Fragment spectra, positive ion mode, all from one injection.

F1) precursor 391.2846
mz 145.101 intens 79 C11H13+, mz 147.117 intens 18 C11H15+, mz 149.131 intens 22, mz 159.117 intens 22 C12H15+, mz 199.147 intens 43 C15H19+ loss of C9H20O4,
mz 201.163 intens 20 C15H21+ loss of C9H18O4, mz 213.163 intens 23 C16H21+ loss of C8H18O4, mz 215.180 intens 37 C16H23+ loss of C8H16O4, mz 247.170 intens 18, mz 309.257 intens 100 C23H33+ loss of CH6O4,
mz 310.259 intens 31, mz 319.239 intens 18 C24H31+ loss of H8O4, mz 337.253 intens 32 C24H33O+ loss of 3 H2O, mz 355.263 intens 53 C24H35O2+ loss of 2 H2O
-> Level 3: C24H38O4 | [M+H]+ | 12-Ketolithocholic acid or isomer | CC(CCC(=O)O)C1CCC2C3CCC4CC(O)CCC4(C)C3CC(=O)C12C. Observed at 292 s.

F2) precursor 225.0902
mz 105.033 intens 75 C7H5O+ loss of C8H8O, mz 106.036 intens 13, mz 149.022 intens 6, mz 153.069 intens 5 C12H9+ loss of C3H4O2, mz 164.062 intens 8,
mz 165.069 intens 100 C13H9+ loss of C2H4O2, mz 166.074 intens 29, mz 167.083 intens 6, mz 181.065 intens 17 C13H9O+ loss of C2H4O, mz 182.068 intens 9,
mz 194.071 intens 19 C14H10O+•, mz 197.095 intens 70 C14H13O+ loss of CO, mz 198.099 intens 12, mz 210.067 intens 6
-> The ion is C15H13O2+. Observed at 307 s.
Possible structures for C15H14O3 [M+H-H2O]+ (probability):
  methyl 2-hydroxy-2,2-diphenylacetate, COC(=O)C(O)(c1ccccc1)c1ccccc1 0.12
  2-hydroxy-2-methoxy-1,2-diphenylethanone, COC(O)(C(=O)c1ccccc1)c1ccccc1 (in silico) 0.06
  not listed 0.82

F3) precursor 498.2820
mz 98.983 intens 15 H4O4P+, mz 155.010 intens 13 C3H8O5P+, mz 173.021 intens 11 C3H10O6P+, mz 184.073 intens 7 C5H15NO4P+, mz 239.238 intens 9 C16H31O+,
mz 313.273 intens 100 C19H37O3+ loss of C3H8NO6P, mz 314.276 intens 33, mz 326.270 intens 11 C19H36NO3+ loss of C3H9O6P, mz 457.237 intens 5
-> Lipid LPS 16:0 (C22H44NO9P, [M+H]+); chains and positions are not fixed. Observed at 365 s.

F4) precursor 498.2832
mz 98.985 intens 8 H4O4P+, mz 155.011 intens 20 C3H8O5P+, mz 173.021 intens 11 C3H10O6P+, mz 184.073 intens 11 C5H15NO4P+, mz 239.237 intens 6 C16H31O+,
mz 313.274 intens 100 C19H37O3+ loss of C3H8NO6P, mz 314.277 intens 24, mz 326.269 intens 14 C19H36NO3+ loss of C3H9O6P, mz 393.240 intens 5 C19H38O6P+ loss of C3H7NO3
-> Lipid LPS 16:0 (C22H44NO9P, [M+H]+); chains and positions are not fixed. Observed at 366 s.

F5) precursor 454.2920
mz 95.084 intens 9 C7H11+, mz 98.986 intens 9, mz 155.012 intens 18, mz 210.064 intens 6, mz 239.232 intens 10,
mz 257.246 intens 10 C16H33O2+ loss of C5H12NO5P, mz 264.874 intens 7, mz 282.277 intens 17 C18H36NO+ loss of C3H9O6P, mz 285.039 intens 6, mz 313.273 intens 100 C19H37O3+ loss of C2H8NO4P,
mz 313.347 intens 6, mz 314.277 intens 22, mz 393.242 intens 7, mz 401.120 intens 6
-> lysophosphatidylethanolamine; LPE 16:0; C21H44NO7P; [M+H]+. Observed at 372 s.

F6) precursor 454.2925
mz 155.012 intens 10, mz 239.235 intens 7 C16H31O+, mz 282.278 intens 15 C18H36NO+ loss of C3H9O6P, mz 313.273 intens 100 C19H37O3+ loss of C2H8NO4P, mz 314.278 intens 28
-> Fragments are those of a lysophosphatidylethanolamine. Mass fits LPE 16:0, C21H44NO7P, as [M+H]+. Observed at 373 s.

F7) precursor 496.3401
mz 104.107 intens 18 C5H14NO+, mz 125.000 intens 7 C2H6O4P+, mz 155.011 intens 10 C3H8O5P+, mz 184.074 intens 100, mz 185.077 intens 7,
mz 313.273 intens 36 C19H37O3+ loss of C5H14NO4P, mz 314.278 intens 9, mz 326.269 intens 4 C19H36NO3+ loss of C5H15O4P, mz 478.329 intens 5 C24H49NO6P+ loss of H2O, mz 496.340 intens 13 C24H51NO7P+ precursor
-> [M+H]+ of LPC 16:0, C24H50NO7P (rule-based lipid annotation). Observed at 379 s.

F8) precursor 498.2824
mz 98.984 intens 13 H4O4P+, mz 109.103 intens 6, mz 155.009 intens 17 C3H8O5P+, mz 173.022 intens 10, mz 184.072 intens 9 C5H15NO4P+,
mz 236.151 intens 9, mz 239.238 intens 11 C16H31O+, mz 257.253 intens 7, mz 310.979 intens 6, mz 313.274 intens 100 C19H37O3+ loss of C3H8NO6P,
mz 314.278 intens 31, mz 315.274 intens 6, mz 326.270 intens 18, mz 393.238 intens 6 C19H38O6P+ loss of C3H7NO3
-> The ion is C22H45NO9P+. Observed at 397 s.

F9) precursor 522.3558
mz 104.107 intens 11 C5H14NO+, mz 105.112 intens 7, mz 119.090 intens 8, mz 133.941 intens 7, mz 184.074 intens 100 C12H10NO+,
mz 185.077 intens 11, mz 207.999 intens 10 C5H7NO6P+, mz 209.080 intens 7 C11H13O4+, mz 297.198 intens 7, mz 305.128 intens 8,
mz 313.272 intens 11 C19H37O3+, mz 339.294 intens 9, mz 434.230 intens 7, mz 437.190 intens 8
-> [M+H]+ of LPC 18:1, C26H52NO7P (rule-based lipid annotation). Observed at 399 s.

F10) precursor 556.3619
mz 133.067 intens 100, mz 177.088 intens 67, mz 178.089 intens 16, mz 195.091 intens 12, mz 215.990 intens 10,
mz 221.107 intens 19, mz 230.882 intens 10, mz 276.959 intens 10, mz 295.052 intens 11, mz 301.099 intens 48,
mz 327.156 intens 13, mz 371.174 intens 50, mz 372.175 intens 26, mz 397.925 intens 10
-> Unassigned. Observed at 449 s.

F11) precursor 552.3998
mz 104.108 intens 28, mz 124.998 intens 6 C2H6O4P+, mz 184.074 intens 100 C5H15NO4P+, mz 185.077 intens 20, mz 267.163 intens 13,
mz 281.142 intens 14, mz 283.133 intens 7, mz 285.171 intens 10, mz 286.175 intens 7, mz 299.131 intens 9,
mz 301.146 intens 14, mz 319.156 intens 13, mz 369.336 intens 12 C23H45O3+ loss of C5H14NO4P, mz 552.404 intens 26 C28H59NO7P+ precursor
-> Level 3: LPC 20:0 | C28H58NO7P | [M+H]+. Observed at 524 s.

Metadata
Organism or sample type: Homo sapiens
Mass spectrometer: maXis
Preparation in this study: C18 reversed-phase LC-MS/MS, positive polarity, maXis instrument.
This injection: material: stool; clinical group: inflammatory bowel disease; method: C18 LC-MS/MS, positive mode, maXis
Study: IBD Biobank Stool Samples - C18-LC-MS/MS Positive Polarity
